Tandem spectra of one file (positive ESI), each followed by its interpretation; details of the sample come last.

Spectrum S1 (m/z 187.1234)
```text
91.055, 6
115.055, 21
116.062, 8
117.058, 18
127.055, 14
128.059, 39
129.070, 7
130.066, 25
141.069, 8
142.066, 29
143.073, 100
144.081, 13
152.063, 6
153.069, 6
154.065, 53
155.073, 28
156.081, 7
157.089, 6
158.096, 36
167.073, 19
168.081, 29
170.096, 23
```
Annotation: Ion C12H15N2+, likely [M+H]+ of C12H14N2; structure open. Observed at 8.5 min.
Peaks: 170.096 = C12H12N+ (loss of NH3); 158.096 = C11H12N+ (loss of CH3N); 156.081 = C11H10N+ (loss of CH5N); 155.073 = C11H9N+•; 144.081 = C10H10N+ (loss of C2H5N); 143.073 = C10H9N+•; 142.066 = C10H8N+ (loss of C2H7N); 141.069 = C11H9+ (loss of CH6N2); 130.066 = C9H8N+ (loss of C3H7N); 129.070 = C10H9+ (loss of C2H6N2); 127.055 = C10H7+ (loss of C2H8N2); 117.058 = C8H7N+•; 115.055 = C9H7+ (loss of C3H8N2); 91.055 = C7H7+ (loss of C5H8N2)

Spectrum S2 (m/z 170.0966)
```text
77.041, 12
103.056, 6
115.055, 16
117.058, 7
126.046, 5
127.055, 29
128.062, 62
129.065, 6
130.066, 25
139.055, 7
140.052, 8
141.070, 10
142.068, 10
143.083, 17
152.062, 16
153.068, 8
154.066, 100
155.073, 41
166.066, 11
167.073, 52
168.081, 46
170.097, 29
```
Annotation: Composition C12H12N+; not identified further. Observed at 8.5 min.
Peaks: 170.097 = C12H12N+ (precursor); 155.073 = C11H9N+•; 154.066 = C11H8N+ (loss of CH4); 152.062 = C12H8+•; 141.070 = C11H9+ (loss of CH3N); 139.055 = C11H7+ (loss of CH5N); 130.066 = C9H8N+ (loss of C3H4); 128.062 = C10H8+•; 127.055 = C10H7+ (loss of C2H5N); 115.055 = C9H7+ (loss of C3H5N)

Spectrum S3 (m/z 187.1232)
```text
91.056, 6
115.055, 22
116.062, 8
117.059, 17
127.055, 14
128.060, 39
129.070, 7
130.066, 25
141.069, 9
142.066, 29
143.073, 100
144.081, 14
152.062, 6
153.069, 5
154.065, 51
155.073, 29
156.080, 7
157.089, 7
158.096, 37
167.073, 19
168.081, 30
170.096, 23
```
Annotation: Composition C12H15N2+; not identified further. Observed at 8.5 min.
Peaks: 170.096 = C12H12N+ (loss of NH3); 158.096 = C11H12N+ (loss of CH3N); 156.080 = C11H10N+ (loss of CH5N); 155.073 = C11H9N+•; 144.081 = C10H10N+ (loss of C2H5N); 143.073 = C10H9N+•; 142.066 = C10H8N+ (loss of C2H7N); 130.066 = C9H8N+ (loss of C3H7N); 129.070 = C10H9+ (loss of C2H6N2); 127.055 = C10H7+ (loss of C2H8N2); 115.055 = C9H7+ (loss of C3H8N2)

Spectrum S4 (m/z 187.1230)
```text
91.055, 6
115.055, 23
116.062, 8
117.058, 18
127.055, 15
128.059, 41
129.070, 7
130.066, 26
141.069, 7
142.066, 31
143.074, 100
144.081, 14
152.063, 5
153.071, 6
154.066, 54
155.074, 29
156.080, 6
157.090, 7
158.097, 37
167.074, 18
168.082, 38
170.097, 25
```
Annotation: Ion C12H15N2+, likely [M+H]+ of C12H14N2; structure open. Observed at 8.5 min.
Peaks: 170.097 = C12H12N+ (loss of NH3); 158.097 = C11H12N+ (loss of CH3N); 156.080 = C11H10N+ (loss of CH5N); 155.074 = C11H9N+•; 144.081 = C10H10N+ (loss of C2H5N); 143.074 = C10H9N+•; 142.066 = C10H8N+ (loss of C2H7N); 141.069 = C11H9+ (loss of CH6N2); 130.066 = C9H8N+ (loss of C3H7N); 129.070 = C10H9+ (loss of C2H6N2); 127.055 = C10H7+ (loss of C2H8N2); 117.058 = C8H7N+•; 115.055 = C9H7+ (loss of C3H8N2); 91.055 = C7H7+ (loss of C5H8N2)

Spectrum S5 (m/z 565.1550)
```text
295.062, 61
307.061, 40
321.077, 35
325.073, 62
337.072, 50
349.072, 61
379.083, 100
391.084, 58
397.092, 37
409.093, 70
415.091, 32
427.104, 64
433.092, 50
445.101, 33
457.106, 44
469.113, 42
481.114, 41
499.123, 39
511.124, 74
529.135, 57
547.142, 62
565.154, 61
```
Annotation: Level 2: Isoschaftoside | C26H28O14 | [M+H]+ | O=c1cc(-c2ccc(O)cc2)oc2c(C3OC(CO)C(O)C(O)C3O)c(O)c(C3OCC(O)C(O)C3O)c(O)c12. Compound class: Phenylpropanoids and polyketides > Flavonoids. Observed at 8.5 min.
Peaks: 565.154 = C26H29O14+ (precursor); 547.142 = C26H27O13+ (loss of H2O); 529.135 = C26H25O12+ (loss of 2 H2O); 511.124 = C26H23O11+ (loss of 3 H2O); 499.123 = C25H23O11+ (loss of CH6O3); 481.114 = C25H21O10+ (loss of CH8O4); 469.113 = C24H21O10+ (loss of C2H8O4); 433.092 = C24H17O8+ (loss of C2H12O6); 427.104 = C22H19O9+ (loss of C4H10O5); 397.092 = C21H17O8+ (loss of C5H12O6); 337.072 = C19H13O6+; 325.073 = C18H13O6+; 321.077 = C19H13O5+; 307.061 = C18H11O5+; 295.062 = C17H11O5+

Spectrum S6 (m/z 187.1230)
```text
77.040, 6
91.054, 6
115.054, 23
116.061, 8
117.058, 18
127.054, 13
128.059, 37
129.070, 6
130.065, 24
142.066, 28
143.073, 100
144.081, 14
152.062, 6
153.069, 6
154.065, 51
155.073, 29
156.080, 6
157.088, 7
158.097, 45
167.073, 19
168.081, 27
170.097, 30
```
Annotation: Ion C12H15N2+, likely [M+H]+ of C12H14N2; structure open. Observed at 8.6 min.
Peaks: 170.097 = C12H12N+ (loss of NH3); 158.097 = C11H12N+ (loss of CH3N); 155.073 = C11H9N+•; 144.081 = C10H10N+ (loss of C2H5N); 143.073 = C10H9N+•; 142.066 = C10H8N+ (loss of C2H7N); 130.065 = C9H8N+ (loss of C3H7N); 129.070 = C10H9+ (loss of C2H6N2); 127.054 = C10H7+ (loss of C2H8N2); 117.058 = C8H7N+•; 115.054 = C9H7+ (loss of C3H8N2); 91.054 = C7H7+ (loss of C5H8N2)

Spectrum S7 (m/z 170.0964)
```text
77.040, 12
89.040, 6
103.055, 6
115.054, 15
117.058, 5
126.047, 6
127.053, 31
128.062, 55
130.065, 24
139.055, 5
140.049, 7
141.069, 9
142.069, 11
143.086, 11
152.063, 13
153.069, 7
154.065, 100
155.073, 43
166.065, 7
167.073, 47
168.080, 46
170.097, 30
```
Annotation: Composition C12H12N+; not identified further. Observed at 8.6 min.
Peaks: 170.097 = C12H12N+ (precursor); 155.073 = C11H9N+•; 154.065 = C11H8N+ (loss of CH4); 152.063 = C12H8+•; 143.086 = C11H11+ (loss of HCN); 139.055 = C11H7+ (loss of CH5N); 130.065 = C9H8N+ (loss of C3H4); 128.062 = C10H8+•; 115.054 = C9H7+ (loss of C3H5N); 103.055 = C8H7+ (loss of C4H5N); 89.040 = C7H5+ (loss of C5H7N); 77.040 = C6H5+ (loss of C6H7N)

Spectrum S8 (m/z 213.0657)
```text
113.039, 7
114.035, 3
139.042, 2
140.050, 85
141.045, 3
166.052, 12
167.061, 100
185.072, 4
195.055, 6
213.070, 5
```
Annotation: Ion C12H9N2O2+, likely [M+H]+ of C12H8N2O2; structure open. Observed at 8.6 min.
Peaks: 195.055 = C12H7N2O+ (loss of H2O); 185.072 = C11H9N2O+ (loss of CO); 167.061 = C11H7N2+ (loss of CH2O2); 140.050 = C10H6N+ (loss of C2H3NO2); 113.039 = C9H5+ (loss of C3H4N2O2)

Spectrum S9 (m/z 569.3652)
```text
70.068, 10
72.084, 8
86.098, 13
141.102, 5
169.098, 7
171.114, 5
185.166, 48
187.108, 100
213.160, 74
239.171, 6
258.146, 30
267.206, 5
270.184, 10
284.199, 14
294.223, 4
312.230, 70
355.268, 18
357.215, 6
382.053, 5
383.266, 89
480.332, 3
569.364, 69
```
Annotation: Ion C27H49N6O7+, likely [M+H]+ of C27H48N6O7; structure open. Class: Polypeptides. Observed at 8.6 min.
Peaks: 569.364 = C27H49N6O7+ (precursor); 383.266 = C19H35N4O4+ (loss of C8H14N2O3); 357.215 = C16H29N4O5+; 355.268 = C13H35N6O5+; 312.230 = C16H30N3O3+; 258.146 = C11H20N3O4+; 239.171 = C8H23N4O4+; 213.160 = C11H21N2O2+; 187.108 = C8H15N2O3+; 185.166 = C10H21N2O+; 171.114 = C8H15N2O2+; 169.098 = C8H13N2O2+; 141.102 = C7H13N2O+

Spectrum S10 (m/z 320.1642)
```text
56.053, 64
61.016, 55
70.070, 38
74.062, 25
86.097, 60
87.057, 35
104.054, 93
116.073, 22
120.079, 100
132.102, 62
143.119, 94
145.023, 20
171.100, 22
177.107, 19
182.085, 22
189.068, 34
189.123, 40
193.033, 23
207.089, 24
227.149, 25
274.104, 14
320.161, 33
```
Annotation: Ion C13H26N3O4S+, likely [M+H]+ of C13H25N3O4S; structure open. Class: Carboxylic acids and derivatives. Observed at 8.8 min.
Peaks: 320.161 = C13H26N3O4S+ (precursor); 189.123 = C8H17N2O3+ (loss of C5H9NOS); 182.085 = C6H16NO3S+ (loss of C7H10N2O); 177.107 = C7H17N2OS+ (loss of C6H9NO3); 143.119 = C7H15N2O+ (loss of C6H11NO3S); 132.102 = C6H14NO2+ (loss of C7H12N2O2S); 104.054 = C4H10NS+; 86.097 = C5H12N+

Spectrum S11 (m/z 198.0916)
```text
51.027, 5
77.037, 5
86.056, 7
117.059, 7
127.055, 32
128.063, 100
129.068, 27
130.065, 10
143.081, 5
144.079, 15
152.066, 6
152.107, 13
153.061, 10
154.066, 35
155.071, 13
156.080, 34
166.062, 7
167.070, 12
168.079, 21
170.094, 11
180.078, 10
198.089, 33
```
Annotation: Composition C13H12NO+; not identified further. Observed at 8.8 min.
Peaks: 154.066 = C11H8N+ (loss of C2H4O); 128.063 = C10H8+•; 127.055 = C10H7+ (loss of C3H5NO)

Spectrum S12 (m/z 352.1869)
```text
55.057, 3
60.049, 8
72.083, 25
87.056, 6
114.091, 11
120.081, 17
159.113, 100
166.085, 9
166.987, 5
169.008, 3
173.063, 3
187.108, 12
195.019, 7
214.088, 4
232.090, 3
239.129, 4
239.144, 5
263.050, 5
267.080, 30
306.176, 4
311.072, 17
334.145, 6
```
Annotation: Ion C17H26N3O5+, likely [M+H]+ of C17H25N3O5; structure open. Class: Polypeptides. Observed at 8.9 min.
Peaks: 187.108 = C8H15N2O3+ (loss of C9H11NO2); 159.113 = C7H15N2O2+ (loss of C10H11NO3); 120.081 = C8H10N+; 114.091 = C6H12NO+; 87.056 = C3H7N2O+
Ranked candidates for C17H25N3O5 [M+H]+: Ser-Val-Phe, CC(C)C(NC(=O)C(N)CO)C(=O)NC(Cc1ccccc1)C(=O)O (0.46); other (0.54)

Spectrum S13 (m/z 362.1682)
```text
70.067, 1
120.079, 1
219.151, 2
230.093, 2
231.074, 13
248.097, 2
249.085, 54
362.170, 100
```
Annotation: Ion C16H25N3NaO5+, likely [M+Na]+ of C16H25N3O5; structure open. Observed at 9.0 min.
Peaks: 362.170 = C16H25N3NaO5+ (precursor); 249.085 = C10H14N2NaO4+ (loss of C6H11NO); 231.074 = C10H12N2NaO3+ (loss of C6H13NO2)
Ranked candidates for C16H25N3O5 [M+Na]+: CCC(C)C(NC(=O)C1CCCN1C(=O)C1CCC(=O)N1)C(=O)O (in silico) (0.14); CC(C)CC(NC(=O)C1CCCN1C(=O)C1CCC(=O)N1)C(=O)O (in silico) (0.08); other (0.78)

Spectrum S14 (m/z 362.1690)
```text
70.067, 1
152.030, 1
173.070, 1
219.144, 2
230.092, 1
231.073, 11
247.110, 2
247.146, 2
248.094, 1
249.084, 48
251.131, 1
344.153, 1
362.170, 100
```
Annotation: Ion C16H25N3NaO5+, likely [M+Na]+ of C16H25N3O5; structure open. Observed at 9.0 min.
Peaks: 362.170 = C16H25N3NaO5+ (precursor); 249.084 = C10H14N2NaO4+ (loss of C6H11NO); 247.146 = C14H19N2O2+ (loss of C2H6NNaO3); 231.073 = C10H12N2NaO3+ (loss of C6H13NO2)
Ranked candidates for C16H25N3O5 [M+Na]+: CCC(C)C(NC(=O)C1CCCN1C(=O)C1CCC(=O)N1)C(=O)O (in silico) (0.14); CC(C)CC(NC(=O)C1CCCN1C(=O)C1CCC(=O)N1)C(=O)O (in silico) (0.08); other (0.78)

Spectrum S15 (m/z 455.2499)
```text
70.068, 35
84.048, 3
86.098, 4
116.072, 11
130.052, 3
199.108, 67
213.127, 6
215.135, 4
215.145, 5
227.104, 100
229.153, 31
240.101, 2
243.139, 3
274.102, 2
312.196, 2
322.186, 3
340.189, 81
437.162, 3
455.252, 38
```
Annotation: Ion C21H35N4O7+, likely [M+H]+ of C21H34N4O7; structure open. Class: Polypeptides. Observed at 9.0 min.
Peaks: 455.252 = C21H35N4O7+ (precursor); 340.189 = C16H26N3O5+ (loss of C5H9NO2); 227.104 = C10H15N2O4+; 213.127 = C15H17O+; 199.108 = C9H15N2O3+; 116.072 = C5H10NO2+
Ranked candidates for C21H34N4O7 [M+H]+: CCC(C)C(NC(=O)C(CCC(=O)O)NC(=O)C1CCCN1)C(=O)N1CCCC1C(=O)O (in silico) (0.07); CC(C)CC(NC(=O)C(CCC(=O)O)NC(=O)C1CCCN1)C(=O)N1CCCC1C(=O)O (in silico) (0.04); other (0.89)

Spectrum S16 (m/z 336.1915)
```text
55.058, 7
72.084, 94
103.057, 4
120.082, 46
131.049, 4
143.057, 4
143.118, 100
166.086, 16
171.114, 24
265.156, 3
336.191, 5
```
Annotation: Composition C17H26N3O4+; not identified further. Observed at 9.1 min.
Peaks: 336.191 = C17H26N3O4+ (precursor); 171.114 = C8H15N2O2+ (loss of C9H11NO2); 166.086 = C9H12NO2+ (loss of C8H14N2O2); 143.118 = C7H15N2O+ (loss of C10H11NO3); 120.082 = C8H10N+

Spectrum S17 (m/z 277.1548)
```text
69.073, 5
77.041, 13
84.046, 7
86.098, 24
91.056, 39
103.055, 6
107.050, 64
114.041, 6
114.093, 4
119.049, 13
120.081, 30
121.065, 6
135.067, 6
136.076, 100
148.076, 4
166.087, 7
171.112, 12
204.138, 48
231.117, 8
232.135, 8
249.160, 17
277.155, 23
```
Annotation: C15H20N2O3, [M+H]+: Cyclo(Tyr-Leu) or an isomer (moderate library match). CC(C)CC1NC(=O)C(Cc2ccc(O)cc2)NC1=O. Observed at 9.1 min.
Peaks: 277.155 = C15H21N2O3+ (precursor); 249.160 = C14H21N2O2+ (loss of CO); 232.135 = C14H18NO2+ (loss of CH3NO); 204.138 = C13H18NO+ (loss of C2H3NO2); 171.112 = C8H15N2O2+ (loss of C7H6O); 148.076 = C9H10NO+ (loss of C6H11NO2); 136.076 = C8H10NO+ (loss of C7H11NO2); 121.065 = C8H9O+ (loss of C7H12N2O2); 119.049 = C8H7O+ (loss of C7H14N2O2); 107.050 = C7H7O+ (loss of C8H14N2O2)

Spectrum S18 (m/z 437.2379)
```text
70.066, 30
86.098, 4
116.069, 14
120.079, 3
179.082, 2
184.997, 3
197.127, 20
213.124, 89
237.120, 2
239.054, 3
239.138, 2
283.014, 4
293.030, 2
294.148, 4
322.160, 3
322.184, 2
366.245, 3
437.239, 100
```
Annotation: Ion C21H33N4O6+, likely [M+H]+ of C21H32N4O6; structure open. Class: Polypeptides. Observed at 9.1 min.
Peaks: 437.239 = C21H33N4O6+ (precursor); 294.148 = C19H20NO2+ (loss of C2H13N3O4); 213.124 = C10H17N2O3+; 70.066 = C4H8N+
Ranked candidates for C21H32N4O6 [M+H]+: CCC(C)C(NC(=O)C1CCC(=O)N1)C(=O)N1CCCC1C(=O)N1CCCC1C(=O)O (in silico) (0.07); CC(C)CC(NC(=O)C1CCC(=O)N1)C(=O)N1CCCC1C(=O)N1CCCC1C(=O)O (in silico) (0.04); other (0.89)

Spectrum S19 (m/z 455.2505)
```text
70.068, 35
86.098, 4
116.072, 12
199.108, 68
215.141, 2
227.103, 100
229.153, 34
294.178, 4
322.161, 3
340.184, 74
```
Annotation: Ion C21H35N4O7+, likely [M+H]+ of C21H34N4O7; structure open. Class: Polypeptides. Observed at 9.1 min.
Peaks: 227.103 = C10H15N2O4+; 199.108 = C9H15N2O3+; 116.072 = C5H10NO2+; 86.098 = C5H12N+
Ranked candidates for C21H34N4O7 [M+H]+: CCC(C)C(NC(=O)C(CCC(=O)O)NC(=O)C1CCCN1)C(=O)N1CCCC1C(=O)O (in silico) (0.07); CC(C)CC(NC(=O)C(CCC(=O)O)NC(=O)C1CCCN1)C(=O)N1CCCC1C(=O)O (in silico) (0.04); other (0.89)

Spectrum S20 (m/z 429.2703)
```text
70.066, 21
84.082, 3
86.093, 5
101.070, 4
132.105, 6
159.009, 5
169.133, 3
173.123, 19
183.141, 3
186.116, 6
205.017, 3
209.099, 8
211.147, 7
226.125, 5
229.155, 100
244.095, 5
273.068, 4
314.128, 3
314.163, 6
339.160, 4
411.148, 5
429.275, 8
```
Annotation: Composition C20H37N4O6+; not identified further. Observed at 9.1 min.
Peaks: 429.275 = C20H37N4O6+ (precursor); 229.155 = C11H21N2O3+; 101.070 = C4H9N2O+; 70.066 = C4H8N+

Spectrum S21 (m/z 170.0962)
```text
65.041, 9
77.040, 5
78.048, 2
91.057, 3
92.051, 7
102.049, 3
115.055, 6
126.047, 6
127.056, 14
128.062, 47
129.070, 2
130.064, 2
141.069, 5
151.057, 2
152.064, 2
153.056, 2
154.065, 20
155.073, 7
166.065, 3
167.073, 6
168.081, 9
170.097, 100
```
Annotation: Composition C12H12N+; not identified further. Observed at 9.2 min.
Peaks: 170.097 = C12H12N+ (precursor); 155.073 = C11H9N+•; 154.065 = C11H8N+ (loss of CH4); 141.069 = C11H9+ (loss of CH3N); 129.070 = C10H9+ (loss of C2H3N); 128.062 = C10H8+•; 127.056 = C10H7+ (loss of C2H5N); 126.047 = C10H6+•; 115.055 = C9H7+ (loss of C3H5N)

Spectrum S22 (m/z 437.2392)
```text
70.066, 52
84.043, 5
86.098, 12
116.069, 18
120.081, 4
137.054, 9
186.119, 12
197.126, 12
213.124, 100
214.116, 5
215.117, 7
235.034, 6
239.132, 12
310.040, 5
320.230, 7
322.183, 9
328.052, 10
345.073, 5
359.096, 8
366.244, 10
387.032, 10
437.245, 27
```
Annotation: Ion C21H33N4O6+, likely [M+H]+ of C21H32N4O6; structure open. Class: Polypeptides. Observed at 9.2 min.
Peaks: 437.245 = C21H33N4O6+ (precursor); 239.132 = C16H17NO+•; 235.034 = C10H7N2O5+; 213.124 = C10H17N2O3+; 197.126 = C5H17N4O4+; 120.081 = C8H10N+; 86.098 = C5H12N+; 70.066 = C4H8N+
Ranked candidates for C21H32N4O6 [M+H]+: CCC(C)C(NC(=O)C1CCC(=O)N1)C(=O)N1CCCC1C(=O)N1CCCC1C(=O)O (in silico) (0.07); CC(C)CC(NC(=O)C1CCC(=O)N1)C(=O)N1CCCC1C(=O)N1CCCC1C(=O)O (in silico) (0.04); other (0.89)

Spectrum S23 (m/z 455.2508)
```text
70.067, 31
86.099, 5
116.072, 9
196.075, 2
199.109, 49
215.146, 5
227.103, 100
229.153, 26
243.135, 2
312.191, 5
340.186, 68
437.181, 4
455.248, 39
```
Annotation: Ion C21H35N4O7+, likely [M+H]+ of C21H34N4O7; structure open. Class: Polypeptides. Observed at 9.2 min.
Peaks: 455.248 = C21H35N4O7+ (precursor); 340.186 = C16H26N3O5+ (loss of C5H9NO2); 227.103 = C10H15N2O4+; 199.109 = C9H15N2O3+
Ranked candidates for C21H34N4O7 [M+H]+: CCC(C)C(NC(=O)C(CCC(=O)O)NC(=O)C1CCCN1)C(=O)N1CCCC1C(=O)O (in silico) (0.07); CC(C)CC(NC(=O)C(CCC(=O)O)NC(=O)C1CCCN1)C(=O)N1CCCC1C(=O)O (in silico) (0.04); other (0.89)

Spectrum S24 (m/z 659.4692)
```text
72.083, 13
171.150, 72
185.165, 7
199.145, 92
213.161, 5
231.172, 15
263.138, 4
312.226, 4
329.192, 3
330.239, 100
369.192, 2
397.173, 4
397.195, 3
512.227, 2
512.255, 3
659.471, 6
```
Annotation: Composition C32H63N6O8+; not identified further. Observed at 9.2 min.
Peaks: 659.471 = C32H63N6O8+ (precursor); 330.239 = C16H32N3O4+; 231.172 = C11H23N2O3+; 213.161 = C11H21N2O2+; 199.145 = C10H19N2O2+; 185.165 = C10H21N2O+; 171.150 = C9H19N2O+

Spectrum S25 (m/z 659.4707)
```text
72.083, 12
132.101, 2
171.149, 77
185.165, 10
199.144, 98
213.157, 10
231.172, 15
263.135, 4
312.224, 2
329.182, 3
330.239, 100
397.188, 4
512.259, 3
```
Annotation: Composition C32H63N6O8+; not identified further. Observed at 9.2 min.
Peaks: 330.239 = C16H32N3O4+; 231.172 = C11H23N2O3+; 199.144 = C10H19N2O2+; 185.165 = C10H21N2O+; 171.149 = C9H19N2O+

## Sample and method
Source given for the study: vinegar
Instrument: Agilent 5977B,  TripleTOF5600
Sample metadata: material: commercial vinegar
Data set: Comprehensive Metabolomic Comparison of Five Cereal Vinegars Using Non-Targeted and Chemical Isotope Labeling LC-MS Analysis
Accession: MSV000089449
